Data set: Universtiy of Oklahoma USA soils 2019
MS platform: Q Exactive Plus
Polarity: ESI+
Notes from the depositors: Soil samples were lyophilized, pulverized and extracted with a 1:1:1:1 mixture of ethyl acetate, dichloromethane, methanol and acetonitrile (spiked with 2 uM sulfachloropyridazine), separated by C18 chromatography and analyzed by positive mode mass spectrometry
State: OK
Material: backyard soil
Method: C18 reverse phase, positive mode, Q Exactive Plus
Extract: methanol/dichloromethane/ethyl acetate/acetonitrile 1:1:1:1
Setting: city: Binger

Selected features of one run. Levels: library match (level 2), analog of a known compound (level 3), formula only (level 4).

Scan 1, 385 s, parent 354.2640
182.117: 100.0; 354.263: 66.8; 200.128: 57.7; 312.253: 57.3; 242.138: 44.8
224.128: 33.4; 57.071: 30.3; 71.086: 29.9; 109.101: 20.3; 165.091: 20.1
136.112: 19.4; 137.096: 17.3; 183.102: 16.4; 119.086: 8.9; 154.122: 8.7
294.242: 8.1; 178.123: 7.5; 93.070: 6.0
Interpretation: The ion is C20H36NO4+. Estimated probability 1.00.
Peak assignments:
- m/z 354.263 precursor
- m/z 312.253 C18H34NO3+ (C2H2O lost)
- m/z 294.242 C18H32NO2+ (C2H4O2 lost)
- m/z 242.138 C12H20NO4+
- m/z 224.128 C12H18NO3+
- m/z 200.128 C10H18NO3+
- m/z 183.102 C10H15O3+
- m/z 182.117 C10H16NO2+
- m/z 178.123 C11H16NO+
- m/z 165.091 C10H13O2+
- m/z 154.122 C9H16NO+
- m/z 137.096 C9H13O+
- m/z 136.112 C9H14N+
- m/z 119.086 C9H11+
- m/z 109.101 C8H13+
- m/z 93.070 C7H9+
- m/z 71.086 C5H11+
- m/z 57.071 C4H9+

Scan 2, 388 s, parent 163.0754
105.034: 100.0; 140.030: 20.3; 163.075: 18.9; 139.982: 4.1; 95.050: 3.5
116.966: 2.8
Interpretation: The ion is C10H11O2+. Estimated probability 0.94.
Possible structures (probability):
- 3-hydroxypropyl benzoate, O=C(OCCCO)c1ccccc1 as [M+H-H2O]+ (5%)
- Benzoylacetone, CC(=O)CC(=O)c1ccccc1 as [M+H]+ (5%)
- Allyl benzoate, C=CCOC(=O)c1ccccc1 as [M+H]+ (4%)
- other (86%)
Peak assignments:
- m/z 163.075 precursor
- m/z 105.034 C7H5O+ (C3H6O lost)

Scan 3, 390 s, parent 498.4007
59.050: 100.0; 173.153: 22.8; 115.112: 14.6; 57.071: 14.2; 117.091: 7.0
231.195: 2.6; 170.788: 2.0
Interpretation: Ion C25H56NO8+, likely [M+NH4]+ of C25H52O8; structure open. Estimated probability 0.96.
Possible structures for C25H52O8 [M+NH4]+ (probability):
- CCCCOCC(C)OCC(C)OCC(C)OCC(C)OCC(C)OCC(C)OCC(C)O (25%)
- CCCCOC(C)COC(C)COC(C)COC(C)COC(C)COC(C)COC(C)CO (7%)
- other (68%)
Peak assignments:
- m/z 173.153 C10H21O2+
- m/z 117.091 C6H13O2+
- m/z 115.112 C7H15O+
- m/z 59.050 C3H7O+
- m/z 57.071 C4H9+

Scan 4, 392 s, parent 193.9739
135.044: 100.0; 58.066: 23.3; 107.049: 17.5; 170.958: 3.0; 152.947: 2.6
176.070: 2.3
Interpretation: Unknown.

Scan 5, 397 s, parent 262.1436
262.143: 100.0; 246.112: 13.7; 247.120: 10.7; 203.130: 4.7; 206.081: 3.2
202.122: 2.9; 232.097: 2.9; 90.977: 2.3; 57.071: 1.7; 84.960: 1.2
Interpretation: Ion C15H20NO3+, likely [M+H]+ of C15H19NO3; structure open. Estimated probability 0.96.
Peak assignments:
- m/z 262.143 precursor
- m/z 247.120 C14H17NO3+•
- m/z 246.112 C14H16NO3+ (CH4 lost)
- m/z 232.097 C13H14NO3+ (C2H6 lost)
- m/z 206.081 C11H12NO3+ (C4H8 lost)
- m/z 203.130 C13H17NO+•
- m/z 202.122 C13H16NO+ (C2H4O2 lost)
- m/z 57.071 C4H9+

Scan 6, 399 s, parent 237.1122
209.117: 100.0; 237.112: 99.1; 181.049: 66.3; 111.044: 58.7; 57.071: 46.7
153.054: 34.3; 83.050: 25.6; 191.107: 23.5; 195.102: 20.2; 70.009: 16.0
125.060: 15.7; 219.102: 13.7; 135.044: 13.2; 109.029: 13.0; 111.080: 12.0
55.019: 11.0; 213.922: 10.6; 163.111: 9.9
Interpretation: The ion is C13H17O4+. Estimated probability 0.99.
Peak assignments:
- m/z 237.112 precursor
- m/z 219.102 C13H15O3+ (H2O lost)
- m/z 209.117 C12H17O3+ (CO lost)
- m/z 195.102 C11H15O3+ (C2H2O lost)
- m/z 191.107 C12H15O2+ (CH2O2 lost)
- m/z 181.049 C9H9O4+ (C4H8 lost)
- m/z 163.111 C11H15O+ (C2H2O3 lost)
- m/z 153.054 C8H9O3+ (C5H8O lost)
- m/z 135.044 C8H7O2+
- m/z 125.060 C7H9O2+
- m/z 111.080 C7H11O+
- m/z 111.044 C6H7O2+
- m/z 109.029 C6H5O2+
- m/z 83.050 C5H7O+
- m/z 57.071 C4H9+
- m/z 55.019 C3H3O+

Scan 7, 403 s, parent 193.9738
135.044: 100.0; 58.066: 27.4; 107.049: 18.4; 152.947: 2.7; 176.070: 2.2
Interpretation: Not annotated.

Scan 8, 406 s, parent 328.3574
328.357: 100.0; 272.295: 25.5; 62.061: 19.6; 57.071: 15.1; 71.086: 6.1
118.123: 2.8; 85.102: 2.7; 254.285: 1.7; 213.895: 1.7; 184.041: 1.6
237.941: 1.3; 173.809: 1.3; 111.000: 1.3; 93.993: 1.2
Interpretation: Ion C21H46NO+, likely [M+H]+ of C21H45NO; structure open. Estimated probability 0.95.
Peak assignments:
- m/z 328.357 precursor
- m/z 272.295 C17H38NO+ (C4H8 lost)
- m/z 254.285 C17H36N+ (C4H10O lost)
- m/z 118.123 C6H16NO+
- m/z 85.102 C6H13+
- m/z 71.086 C5H11+
- m/z 62.061 C2H8NO+
- m/z 57.071 C4H9+

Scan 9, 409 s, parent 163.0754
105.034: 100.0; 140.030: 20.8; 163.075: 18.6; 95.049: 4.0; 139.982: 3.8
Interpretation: The ion is C10H11O2+. Estimated probability 0.94.
Possible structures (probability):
- 3-hydroxypropyl benzoate, O=C(OCCCO)c1ccccc1 as [M+H-H2O]+ (5%)
- Benzoylacetone, CC(=O)CC(=O)c1ccccc1 as [M+H]+ (5%)
- Allyl benzoate, C=CCOC(=O)c1ccccc1 as [M+H]+ (4%)
- other (86%)
Peak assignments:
- m/z 163.075 precursor
- m/z 105.034 C7H5O+ (C3H6O lost)

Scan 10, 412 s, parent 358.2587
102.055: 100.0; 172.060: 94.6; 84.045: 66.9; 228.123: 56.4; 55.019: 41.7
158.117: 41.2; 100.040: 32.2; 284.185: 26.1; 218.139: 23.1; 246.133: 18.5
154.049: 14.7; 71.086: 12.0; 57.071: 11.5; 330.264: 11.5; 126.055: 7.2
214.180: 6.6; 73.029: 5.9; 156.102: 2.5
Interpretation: Ion C19H36NO5+, likely [M+H]+ of C19H35NO5; structure open. Estimated probability 0.92.
Peak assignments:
- m/z 330.264 C18H36NO4+ (CO lost)
- m/z 284.185 C15H26NO4+ (C4H10O lost)
- m/z 246.133 C11H20NO5+
- m/z 228.123 C11H18NO4+
- m/z 218.139 C10H20NO4+
- m/z 214.180 C12H24NO2+
- m/z 172.060 C7H10NO4+
- m/z 158.117 C8H16NO2+
- m/z 154.049 C7H8NO3+
- m/z 126.055 C6H8NO2+
- m/z 102.055 C4H8NO2+
- m/z 100.040 C4H6NO2+
- m/z 84.045 C4H6NO+
- m/z 73.029 C3H5O2+
- m/z 71.086 C5H11+
- m/z 57.071 C4H9+
- m/z 55.019 C3H3O+

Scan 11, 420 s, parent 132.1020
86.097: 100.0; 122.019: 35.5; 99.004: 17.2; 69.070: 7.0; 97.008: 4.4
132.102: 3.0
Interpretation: Ion C6H14NO2+, likely [M+H]+ of C6H13NO2; structure open. Estimated probability 0.99.
Possible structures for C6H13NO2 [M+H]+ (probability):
- Leucine, CC(C)CC(N)C(=O)O (30%)
- Isoleucine, CCC(C)C(N)C(=O)O (13%)
- Norleucine, CCCCC(N)C(=O)O (3%)
- other (54%)
Peak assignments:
- m/z 132.102 precursor
- m/z 86.097 C5H12N+ (CH2O2 lost)
- m/z 69.070 C5H9+ (CH5NO2 lost)

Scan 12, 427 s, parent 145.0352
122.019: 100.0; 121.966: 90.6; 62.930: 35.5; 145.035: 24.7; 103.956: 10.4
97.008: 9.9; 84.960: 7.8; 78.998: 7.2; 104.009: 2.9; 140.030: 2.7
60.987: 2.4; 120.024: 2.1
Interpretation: No annotation.

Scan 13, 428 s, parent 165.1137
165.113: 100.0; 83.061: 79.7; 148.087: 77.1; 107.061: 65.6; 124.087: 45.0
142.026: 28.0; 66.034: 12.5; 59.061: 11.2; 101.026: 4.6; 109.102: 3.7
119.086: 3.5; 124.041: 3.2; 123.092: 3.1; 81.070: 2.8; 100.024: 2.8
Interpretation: The ion is C8H13N4+. Estimated probability 1.00.
Peak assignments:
- m/z 165.113 precursor
- m/z 148.087 C8H10N3+ (NH3 lost)
- m/z 124.087 C6H10N3+ (C2H3N lost)
- m/z 107.061 C6H7N2+ (C2H6N2 lost)
- m/z 83.061 C4H7N2+ (C4H6N2 lost)
- m/z 66.034 C4H4N+ (C4H9N3 lost)
- m/z 59.061 C2H7N2+

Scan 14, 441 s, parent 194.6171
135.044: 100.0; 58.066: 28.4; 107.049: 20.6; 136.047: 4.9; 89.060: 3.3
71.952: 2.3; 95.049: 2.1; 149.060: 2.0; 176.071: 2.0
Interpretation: No confident match or formula.

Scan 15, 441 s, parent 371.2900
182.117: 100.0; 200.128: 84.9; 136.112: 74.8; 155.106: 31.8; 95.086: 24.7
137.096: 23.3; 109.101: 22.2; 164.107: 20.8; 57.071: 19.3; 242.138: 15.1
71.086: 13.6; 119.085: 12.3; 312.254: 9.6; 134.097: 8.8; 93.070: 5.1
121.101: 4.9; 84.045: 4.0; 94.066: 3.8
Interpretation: The ion is C20H39N2O4+. Estimated probability 1.00.
Peak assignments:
- m/z 312.254 C18H34NO3+ (C2H5NO lost)
- m/z 242.138 C12H20NO4+
- m/z 200.128 C10H18NO3+
- m/z 182.117 C10H16NO2+
- m/z 164.107 C10H14NO+
- m/z 155.106 C9H15O2+
- m/z 137.096 C9H13O+
- m/z 136.112 C9H14N+
- m/z 134.097 C9H12N+
- m/z 121.101 C9H13+
- m/z 119.085 C9H11+
- m/z 109.101 C8H13+
- m/z 95.086 C7H11+
- m/z 93.070 C7H9+
- m/z 84.045 C4H6NO+
- m/z 71.086 C5H11+
- m/z 57.071 C4H9+

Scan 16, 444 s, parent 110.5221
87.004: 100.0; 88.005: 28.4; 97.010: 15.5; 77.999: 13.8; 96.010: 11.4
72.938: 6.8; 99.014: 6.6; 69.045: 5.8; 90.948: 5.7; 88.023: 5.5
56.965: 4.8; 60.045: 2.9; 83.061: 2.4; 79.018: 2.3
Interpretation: Unknown.

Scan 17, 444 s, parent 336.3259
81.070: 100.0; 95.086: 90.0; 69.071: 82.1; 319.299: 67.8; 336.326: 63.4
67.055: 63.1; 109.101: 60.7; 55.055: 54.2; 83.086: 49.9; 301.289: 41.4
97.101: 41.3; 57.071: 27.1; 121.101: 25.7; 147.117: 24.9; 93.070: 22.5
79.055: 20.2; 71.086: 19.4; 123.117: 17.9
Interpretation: The ion is C22H42NO+. Estimated probability 0.99.
Peak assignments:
- m/z 336.326 precursor
- m/z 319.299 C22H39O+ (NH3 lost)
- m/z 301.289 C22H37+ (H2O + NH3 lost)
- m/z 147.117 C11H15+
- m/z 123.117 C9H15+
- m/z 121.101 C9H13+
- m/z 109.101 C8H13+
- m/z 97.101 C7H13+
- m/z 95.086 C7H11+
- m/z 93.070 C7H9+
- m/z 83.086 C6H11+
- m/z 81.070 C6H9+
- m/z 79.055 C6H7+
- m/z 71.086 C5H11+
- m/z 69.071 C5H9+
- m/z 67.055 C5H7+
- m/z 57.071 C4H9+
- m/z 55.055 C4H7+

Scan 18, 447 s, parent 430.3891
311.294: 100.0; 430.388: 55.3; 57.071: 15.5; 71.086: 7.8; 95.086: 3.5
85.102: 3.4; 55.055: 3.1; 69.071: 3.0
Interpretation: The ion is C25H52NO4+. Estimated probability 0.93.
Peak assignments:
- m/z 430.388 precursor
- m/z 311.294 C20H39O2+
- m/z 71.086 C5H11+
- m/z 57.071 C4H9+

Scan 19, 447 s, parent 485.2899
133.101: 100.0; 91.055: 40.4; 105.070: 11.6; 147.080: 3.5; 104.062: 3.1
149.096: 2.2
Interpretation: Level 3: C29H40O6 | [M+H]+ | CCCc1ccc(C2OC(C(O)CO)C3OC(c4ccc(CCC)cc4)OC(CCC)C3O2)cc1 or isomer.
Peak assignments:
- m/z 149.096 C10H13O+
- m/z 147.080 C10H11O+
- m/z 133.101 C10H13+
- m/z 105.070 C8H9+
- m/z 91.055 C7H7+

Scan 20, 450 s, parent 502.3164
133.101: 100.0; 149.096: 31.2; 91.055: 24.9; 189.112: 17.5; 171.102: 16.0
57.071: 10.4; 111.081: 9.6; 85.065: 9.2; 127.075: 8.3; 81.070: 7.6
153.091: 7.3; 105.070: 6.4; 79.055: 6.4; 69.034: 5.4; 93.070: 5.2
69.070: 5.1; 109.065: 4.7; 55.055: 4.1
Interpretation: [M+NH4]+ of C29H40O6; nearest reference OCC(O)C1OC(c2ccc(CCC)cc2)OC2C(CCC)OC(c3ccc(CCC)cc3)OC12, or a close isomer.
Peak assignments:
- m/z 189.112 C9H17O4+
- m/z 171.102 C9H15O3+
- m/z 153.091 C9H13O2+
- m/z 149.096 C10H13O+
- m/z 133.101 C10H13+
- m/z 109.065 C7H9O+
- m/z 105.070 C8H9+
- m/z 91.055 C7H7+
- m/z 85.065 C5H9O+
- m/z 79.055 C6H7+

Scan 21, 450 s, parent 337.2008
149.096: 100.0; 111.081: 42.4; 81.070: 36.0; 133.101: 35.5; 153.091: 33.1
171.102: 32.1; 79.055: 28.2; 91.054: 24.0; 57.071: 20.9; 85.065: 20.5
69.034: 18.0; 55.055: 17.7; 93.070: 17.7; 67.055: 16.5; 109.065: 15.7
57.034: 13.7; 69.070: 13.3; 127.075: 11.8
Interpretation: Ion C19H29O5+, likely [M+H]+ of C19H28O5; structure open. Estimated probability 0.93.
Peak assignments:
- m/z 171.102 C9H15O3+
- m/z 153.091 C9H13O2+
- m/z 149.096 C10H13O+
- m/z 133.101 C10H13+
- m/z 127.075 C7H11O2+
- m/z 111.081 C7H11O+
- m/z 109.065 C7H9O+
- m/z 93.070 C7H9+
- m/z 91.054 C7H7+
- m/z 85.065 C5H9O+
- m/z 81.070 C6H9+
- m/z 79.055 C6H7+
- m/z 69.070 C5H9+
- m/z 69.034 C4H5O+
- m/z 67.055 C5H7+
- m/z 57.071 C4H9+
- m/z 57.034 C3H5O+
- m/z 55.055 C4H7+

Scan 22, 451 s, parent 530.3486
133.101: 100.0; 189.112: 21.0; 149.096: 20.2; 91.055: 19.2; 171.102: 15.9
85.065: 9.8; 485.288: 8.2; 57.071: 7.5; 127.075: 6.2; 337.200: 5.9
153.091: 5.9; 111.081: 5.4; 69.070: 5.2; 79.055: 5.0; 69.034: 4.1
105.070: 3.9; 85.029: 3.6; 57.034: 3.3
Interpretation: Ion C31H48NO6+, likely [M+NH4]+ of C31H44O6; structure open. Estimated probability 0.90.
Peak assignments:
- m/z 337.200 C19H29O5+
- m/z 189.112 C9H17O4+
- m/z 171.102 C9H15O3+
- m/z 153.091 C9H13O2+
- m/z 149.096 C10H13O+
- m/z 133.101 C10H13+
- m/z 127.075 C7H11O2+
- m/z 111.081 C7H11O+
- m/z 91.055 C7H7+
- m/z 85.065 C5H9O+
- m/z 79.055 C6H7+
- m/z 69.070 C5H9+
- m/z 69.034 C4H5O+
- m/z 57.071 C4H9+

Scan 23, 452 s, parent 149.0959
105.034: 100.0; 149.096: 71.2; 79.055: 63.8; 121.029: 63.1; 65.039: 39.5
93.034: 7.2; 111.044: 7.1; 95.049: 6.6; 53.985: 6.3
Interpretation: The ion is C10H13O+. Estimated probability 1.00.
Possible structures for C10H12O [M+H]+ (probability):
- Cuminaldehyde, CC(C)c1ccc(C=O)cc1 (25%)
- Butyrophenone, CCCC(=O)c1ccccc1 (5%)
- other (70%)
Peak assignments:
- m/z 149.096 precursor
- m/z 105.034 C7H5O+ (C3H8 lost)
- m/z 95.049 C6H7O+ (C4H6 lost)
- m/z 93.034 C6H5O+ (C4H8 lost)
- m/z 79.055 C6H7+ (C4H6O lost)
- m/z 65.039 C5H5+ (C5H8O lost)

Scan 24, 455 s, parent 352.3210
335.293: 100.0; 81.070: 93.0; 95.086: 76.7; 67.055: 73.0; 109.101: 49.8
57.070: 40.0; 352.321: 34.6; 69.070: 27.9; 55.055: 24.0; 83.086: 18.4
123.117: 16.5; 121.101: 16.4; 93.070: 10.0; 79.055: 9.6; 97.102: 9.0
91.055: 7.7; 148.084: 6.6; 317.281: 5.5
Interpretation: Ion C22H42NO2+, likely [M+NH4]+ of C22H38O2; structure open. Estimated probability 0.90.
Peak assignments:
- m/z 352.321 precursor
- m/z 335.293 C22H39O2+ (NH3 lost)
- m/z 123.117 C9H15+
- m/z 121.101 C9H13+
- m/z 109.101 C8H13+
- m/z 97.102 C7H13+
- m/z 95.086 C7H11+
- m/z 93.070 C7H9+
- m/z 91.055 C7H7+
- m/z 83.086 C6H11+
- m/z 81.070 C6H9+
- m/z 79.055 C6H7+
- m/z 69.070 C5H9+
- m/z 67.055 C5H7+
- m/z 57.070 C4H9+
- m/z 55.055 C4H7+

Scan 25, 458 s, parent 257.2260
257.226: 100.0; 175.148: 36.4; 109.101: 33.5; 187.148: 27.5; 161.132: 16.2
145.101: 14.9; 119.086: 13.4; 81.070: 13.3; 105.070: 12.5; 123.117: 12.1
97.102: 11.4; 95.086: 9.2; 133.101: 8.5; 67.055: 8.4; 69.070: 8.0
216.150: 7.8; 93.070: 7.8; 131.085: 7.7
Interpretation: The ion is C19H29+. Estimated probability 1.00.
Peak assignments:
- m/z 257.226 precursor
- m/z 187.148 C14H19+ (C5H10 lost)
- m/z 175.148 C13H19+ (C6H10 lost)
- m/z 145.101 C11H13+
- m/z 133.101 C10H13+
- m/z 131.085 C10H11+
- m/z 123.117 C9H15+
- m/z 119.086 C9H11+
- m/z 109.101 C8H13+
- m/z 105.070 C8H9+
- m/z 97.102 C7H13+
- m/z 95.086 C7H11+
- m/z 93.070 C7H9+
- m/z 81.070 C6H9+
- m/z 69.070 C5H9+
- m/z 67.055 C5H7+

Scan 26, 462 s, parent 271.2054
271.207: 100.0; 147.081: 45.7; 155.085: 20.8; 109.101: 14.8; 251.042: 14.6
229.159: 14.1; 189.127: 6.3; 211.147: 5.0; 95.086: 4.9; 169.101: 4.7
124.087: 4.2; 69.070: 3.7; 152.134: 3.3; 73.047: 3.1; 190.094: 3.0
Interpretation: The ion is C19H27O+. Estimated probability 0.97.
Peak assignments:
- m/z 271.207 precursor
- m/z 229.159 C16H21O+ (C3H6 lost)
- m/z 211.147 C16H19+ (C3H8O lost)
- m/z 189.127 C13H17O+ (C6H10 lost)
- m/z 169.101 C13H13+
- m/z 155.085 C12H11+
- m/z 147.081 C10H11O+
- m/z 109.101 C8H13+
- m/z 95.086 C7H11+
- m/z 69.070 C5H9+

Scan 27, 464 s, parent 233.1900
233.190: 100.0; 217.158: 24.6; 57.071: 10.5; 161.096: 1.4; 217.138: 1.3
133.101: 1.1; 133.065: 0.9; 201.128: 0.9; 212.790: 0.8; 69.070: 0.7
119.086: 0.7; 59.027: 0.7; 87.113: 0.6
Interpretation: The ion is C16H25O+. Estimated probability 0.99.
Peak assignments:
- m/z 233.190 precursor
- m/z 217.158 C15H21O+ (CH4 lost)
- m/z 161.096 C11H13O+ (C5H12 lost)
- m/z 133.101 C10H13+
- m/z 57.071 C4H9+

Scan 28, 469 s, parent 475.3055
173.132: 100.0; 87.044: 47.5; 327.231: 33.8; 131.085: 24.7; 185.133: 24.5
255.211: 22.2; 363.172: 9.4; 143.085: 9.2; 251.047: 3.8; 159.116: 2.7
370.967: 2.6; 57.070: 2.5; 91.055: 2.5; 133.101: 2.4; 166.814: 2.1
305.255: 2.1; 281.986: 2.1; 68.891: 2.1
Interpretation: Ion C28H43O6+, likely [M+H]+ of C28H42O6; structure open. Likely class: Prenol lipids. Estimated probability 0.96.
Possible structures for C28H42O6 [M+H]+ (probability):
- CC(=O)OCCOCCOCCOC(=O)C1(C)CCCC2(C)c3ccc(C(C)C)cc3CCC12 (in silico) (21%)
- other (79%)
Peak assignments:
- m/z 327.231 C22H31O2+
- m/z 255.211 C19H27+
- m/z 185.133 C14H17+
- m/z 173.132 C13H17+
- m/z 143.085 C11H11+
- m/z 131.085 C10H11+
- m/z 87.044 C4H7O2+

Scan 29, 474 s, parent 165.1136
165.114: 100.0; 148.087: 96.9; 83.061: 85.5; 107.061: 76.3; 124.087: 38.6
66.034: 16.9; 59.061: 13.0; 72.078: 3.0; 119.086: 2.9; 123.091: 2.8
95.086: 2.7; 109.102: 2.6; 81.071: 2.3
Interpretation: The ion is C8H13N4+. Estimated probability 1.00.
Peak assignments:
- m/z 165.114 precursor
- m/z 148.087 C8H10N3+ (NH3 lost)
- m/z 124.087 C6H10N3+ (C2H3N lost)
- m/z 107.061 C6H7N2+ (C2H6N2 lost)
- m/z 83.061 C4H7N2+ (C4H6N2 lost)
- m/z 66.034 C4H4N+ (C4H9N3 lost)
- m/z 59.061 C2H7N2+
